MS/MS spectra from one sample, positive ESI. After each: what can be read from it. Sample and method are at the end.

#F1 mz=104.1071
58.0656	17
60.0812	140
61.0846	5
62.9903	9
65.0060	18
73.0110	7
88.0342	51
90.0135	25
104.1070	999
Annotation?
The ion is C5H14NO+. Likely class: Organonitrogen compounds. Possibly formed in the source. RT = 26 s.
Peak formulas, by exact mass: 104.1070: precursor; 60.0812: C3H10N+ (loss of C2H4O); 58.0656: C3H8N+ (loss of C2H6O)

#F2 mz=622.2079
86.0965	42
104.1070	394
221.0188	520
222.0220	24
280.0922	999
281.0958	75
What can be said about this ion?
Unknown. RT = 29 s

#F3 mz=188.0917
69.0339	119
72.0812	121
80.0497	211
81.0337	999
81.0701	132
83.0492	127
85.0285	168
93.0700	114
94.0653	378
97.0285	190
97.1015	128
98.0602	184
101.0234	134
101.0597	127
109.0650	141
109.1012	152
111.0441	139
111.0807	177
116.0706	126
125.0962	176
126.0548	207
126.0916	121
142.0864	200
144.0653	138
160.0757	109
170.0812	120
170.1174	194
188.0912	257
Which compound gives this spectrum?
Ion C8H14NO4+, likely [M+H]+ of C8H13NO4; structure open. RT = 34 s.
Peak formulas, by exact mass: 188.0912: precursor; 170.0812: C8H12NO3+ (loss of H2O); 144.0653: C6H10NO3+ (loss of C2H4O); 142.0864: C7H12NO2+ (loss of CH2O2); 126.0916: C7H12NO+ (loss of CH2O3); 126.0548: C6H8NO2+ (loss of C2H6O2); 116.0706: C5H10NO2+ (loss of C3H4O2); 111.0807: C7H11O+ (loss of CH3NO3); 111.0441: C6H7O2+ (loss of C2H7NO2); 109.0650: C7H9O+ (loss of CH5NO3); 101.0597: C5H9O2+ (loss of C3H5NO2); 101.0234: C4H5O3+ (loss of C4H9NO); 98.0602: C5H8NO+ (loss of C3H6O3); 97.1015: C7H13+ (loss of CHNO4); 97.0285: C5H5O2+ (loss of C3H9NO2); 94.0653: C6H8N+ (loss of C2H6O4); 93.0700: C7H9+ (loss of CH5NO4); 85.0285: C4H5O2+ (loss of C4H9NO2); 83.0492: C5H7O+ (loss of C3H7NO3); 81.0701: C6H9+ (loss of C2H5NO4); 81.0337: C5H5O+ (loss of C3H9NO3); 80.0497: C5H6N+ (loss of C3H8O4); 72.0812: C4H10N+ (loss of C4H4O4); 69.0339: C4H5O+ (loss of C4H9NO3)

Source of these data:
Organism or sample type: Homo sapiens
MS platform: Q Exactive
Material: human milk
